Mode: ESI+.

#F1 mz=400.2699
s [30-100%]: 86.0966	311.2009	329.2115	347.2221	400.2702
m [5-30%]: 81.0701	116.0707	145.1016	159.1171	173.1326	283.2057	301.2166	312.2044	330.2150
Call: Composition C21H38NO6+; not identified further. Class: Steroids and steroid derivatives. Elutes at 180 s.
Peaks: m/z 81.0701 C6H9+; m/z 145.1016 C11H13+; m/z 159.1171 C12H15+; m/z 173.1326 C13H17+; m/z 283.2057 C20H27O+; m/z 301.2166 C20H29O2+ loss of CH9NO4; m/z 311.2009 C21H27O2+ loss of H11NO4; m/z 329.2115 C21H29O3+ loss of H9NO3; m/z 347.2221 C21H31O4+ loss of 2 H2O + NH3; m/z 400.2702 precursor

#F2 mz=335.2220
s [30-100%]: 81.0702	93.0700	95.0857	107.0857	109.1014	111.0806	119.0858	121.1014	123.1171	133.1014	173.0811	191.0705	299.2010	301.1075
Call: Composition C20H31O4+; not identified further. Elutes at 180 s.
Peaks: m/z 81.0702 C6H9+; m/z 93.0700 C7H9+; m/z 95.0857 C7H11+; m/z 107.0857 C8H11+; m/z 109.1014 C8H13+; m/z 111.0806 C7H11O+; m/z 119.0858 C9H11+; m/z 123.1171 C9H15+; m/z 133.1014 C10H13+; m/z 173.0811 C8H13O4+; m/z 191.0705 C11H11O3+; m/z 299.2010 C20H27O2+ loss of 2 H2O

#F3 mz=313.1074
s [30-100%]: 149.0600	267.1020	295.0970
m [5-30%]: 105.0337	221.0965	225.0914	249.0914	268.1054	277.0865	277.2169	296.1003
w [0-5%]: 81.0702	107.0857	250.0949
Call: Composition C18H17O5+; not identified further. Elutes at 181 s.
Peaks: m/z 81.0702 C6H9+; m/z 105.0337 C7H5O+; m/z 107.0857 C8H11+; m/z 149.0600 C9H9O2+; m/z 221.0965 C16H13O+ loss of C2H4O4; m/z 225.0914 C15H13O2+ loss of C3H4O3; m/z 249.0914 C17H13O2+ loss of CH2O2 + H2O; m/z 267.1020 C17H15O3+ loss of CH2O2; m/z 277.0865 C18H13O3+ loss of 2 H2O; m/z 295.0970 C18H15O4+ loss of H2O

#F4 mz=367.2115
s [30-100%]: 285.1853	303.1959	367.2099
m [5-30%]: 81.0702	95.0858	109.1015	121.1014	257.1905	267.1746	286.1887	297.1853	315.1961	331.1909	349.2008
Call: Precursor ion composition C20H31O6+; no structure assigned. Elutes at 181 s.
Peaks: m/z 81.0702 C6H9+; m/z 95.0858 C7H11+; m/z 109.1015 C8H13+; m/z 257.1905 C18H25O+; m/z 267.1746 C19H23O+; m/z 285.1853 C19H25O2+ loss of CH6O4; m/z 303.1959 C19H27O3+ loss of CH2O2 + H2O; m/z 331.1909 C20H27O4+ loss of 2 H2O; m/z 349.2008 C20H29O5+ loss of H2O; m/z 367.2099 precursor

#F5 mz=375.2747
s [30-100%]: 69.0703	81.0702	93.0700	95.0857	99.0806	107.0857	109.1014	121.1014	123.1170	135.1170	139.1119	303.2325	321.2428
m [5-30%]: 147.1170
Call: Likely formula C20H38O6 ([M+H]+, ion C20H39O6+). Elutes at 183 s.
Peaks: m/z 69.0703 C5H9+; m/z 81.0702 C6H9+; m/z 93.0700 C7H9+; m/z 95.0857 C7H11+; m/z 99.0806 C6H11O+; m/z 107.0857 C8H11+; m/z 109.1014 C8H13+; m/z 123.1170 C9H15+; m/z 135.1170 C10H15+; m/z 139.1119 C9H15O+; m/z 147.1170 C11H15+; m/z 303.2325 C20H31O2+ loss of H8O4; m/z 321.2428 C20H33O3+ loss of 3 H2O

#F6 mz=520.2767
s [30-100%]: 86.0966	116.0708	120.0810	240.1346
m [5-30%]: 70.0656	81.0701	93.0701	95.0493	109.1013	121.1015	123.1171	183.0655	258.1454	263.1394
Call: Likely formula C25H37N5O7 ([M+H]+, ion C25H38N5O7+). Class: Carboxylic acids and derivatives. Elutes at 184 s.
Peaks: m/z 70.0656 C4H8N+; m/z 81.0701 C6H9+; m/z 86.0966 C5H12N+; m/z 93.0701 C7H9+; m/z 95.0493 C6H7O+; m/z 109.1013 C8H13+; m/z 116.0708 C5H10NO2+; m/z 120.0810 C8H10N+; m/z 123.1171 C9H15+; m/z 183.0655 C9H11O4+; m/z 240.1346 C11H18N3O3+; m/z 258.1454 C11H20N3O4+; m/z 263.1394 C14H19N2O3+

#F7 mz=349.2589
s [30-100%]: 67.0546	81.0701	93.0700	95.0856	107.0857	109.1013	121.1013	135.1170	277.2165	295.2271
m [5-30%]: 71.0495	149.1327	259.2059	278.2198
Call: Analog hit: FA 18:1;O2 | [M+H]+ | delta +34.0055 | +H2O2. 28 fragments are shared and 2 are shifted. So [M+H]+ of C18H36O6. The scaffold is a hypothesis. Elutes at 184 s.
Peaks: m/z 67.0546 C5H7+; m/z 71.0495 C4H7O+; m/z 81.0701 C6H9+; m/z 93.0700 C7H9+; m/z 95.0856 C7H11+; m/z 107.0857 C8H11+; m/z 109.1013 C8H13+; m/z 135.1170 C10H15+; m/z 149.1327 C11H17+; m/z 295.2271 C18H31O3+ loss of 3 H2O

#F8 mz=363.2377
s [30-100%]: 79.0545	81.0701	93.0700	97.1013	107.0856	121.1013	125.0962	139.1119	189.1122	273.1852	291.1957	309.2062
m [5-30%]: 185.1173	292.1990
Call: Likely formula C18H34O7 ([M+H]+, ion C18H35O7+). Elutes at 186 s.
Peaks: m/z 79.0545 C6H7+; m/z 81.0701 C6H9+; m/z 93.0700 C7H9+; m/z 97.1013 C7H13+; m/z 107.0856 C8H11+; m/z 125.0962 C8H13O+; m/z 139.1119 C9H15O+; m/z 185.1173 C10H17O3+; m/z 189.1122 C9H17O4+; m/z 273.1852 C18H25O2+ loss of H10O5; m/z 291.1957 C18H27O3+ loss of H8O4; m/z 309.2062 C18H29O4+ loss of 3 H2O

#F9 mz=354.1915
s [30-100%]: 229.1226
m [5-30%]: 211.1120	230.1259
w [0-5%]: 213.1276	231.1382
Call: Composition C18H28NO6+; not identified further. Elutes at 187 s.
Peaks: m/z 211.1120 C15H15O+; m/z 229.1226 C15H17O2+

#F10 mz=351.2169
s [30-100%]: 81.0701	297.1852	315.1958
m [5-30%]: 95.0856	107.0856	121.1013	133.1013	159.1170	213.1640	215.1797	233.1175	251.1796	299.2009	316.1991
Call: Composition C20H31O5+; not identified further. Elutes at 187 s.
Peaks: m/z 81.0701 C6H9+; m/z 95.0856 C7H11+; m/z 107.0856 C8H11+; m/z 133.1013 C10H13+; m/z 159.1170 C12H15+; m/z 213.1640 C16H21+; m/z 215.1797 C16H23+; m/z 233.1175 C14H17O3+; m/z 251.1796 C19H23+; m/z 297.1852 C20H25O2+ loss of 3 H2O; m/z 315.1958 C20H27O3+ loss of 2 H2O

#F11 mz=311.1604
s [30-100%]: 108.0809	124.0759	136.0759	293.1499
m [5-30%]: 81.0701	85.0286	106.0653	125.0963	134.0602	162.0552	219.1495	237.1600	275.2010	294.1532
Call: Tentative composition C15H23N2O5+. Elutes at 187 s.
Peaks: m/z 81.0701 C6H9+; m/z 85.0286 C4H5O2+; m/z 106.0653 C7H8N+; m/z 108.0809 C7H10N+; m/z 124.0759 C7H10NO+; m/z 125.0963 C8H13O+; m/z 134.0602 C8H8NO+; m/z 136.0759 C8H10NO+; m/z 162.0552 C9H8NO2+; m/z 219.1495 C13H19N2O+ loss of C2H4O4; m/z 237.1600 C13H21N2O2+ loss of C2H2O3; m/z 293.1499 C15H21N2O4+ loss of H2O

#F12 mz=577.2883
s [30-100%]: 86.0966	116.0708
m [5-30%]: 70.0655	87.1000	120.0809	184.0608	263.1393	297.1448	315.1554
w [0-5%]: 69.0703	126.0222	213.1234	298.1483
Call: Likely formula C28H40N4O9 ([M+H]+, ion C28H41N4O9+). Class: Carboxylic acids and derivatives. Elutes at 190 s.
Ranked candidates for C28H40N4O9 [M+H]+: CCC(C)C(NC(=O)C(NC(=O)CCC(=O)O)C(C)O)C(=O)NC(Cc1ccccc1)C(=O)N1CCCC1C(=O)O (in silico), p=0.17; none of these, p=0.83
Peaks: m/z 70.0655 C4H8N+; m/z 86.0966 C5H12N+; m/z 116.0708 C5H10NO2+; m/z 120.0809 C8H10N+; m/z 184.0608 C8H10NO4+; m/z 263.1393 C14H19N2O3+; m/z 297.1448 C14H21N2O5+; m/z 315.1554 C14H23N2O6+

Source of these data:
Organism or sample type: Mus musculus
MS platform: Q Exactive
Preparation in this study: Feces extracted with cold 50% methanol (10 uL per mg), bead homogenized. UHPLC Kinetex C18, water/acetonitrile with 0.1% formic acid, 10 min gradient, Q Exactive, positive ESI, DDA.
Method: C18 positive mode DDA Q Exactive
Material: feces
Title: Maternal Infant Mouse Antibiotics
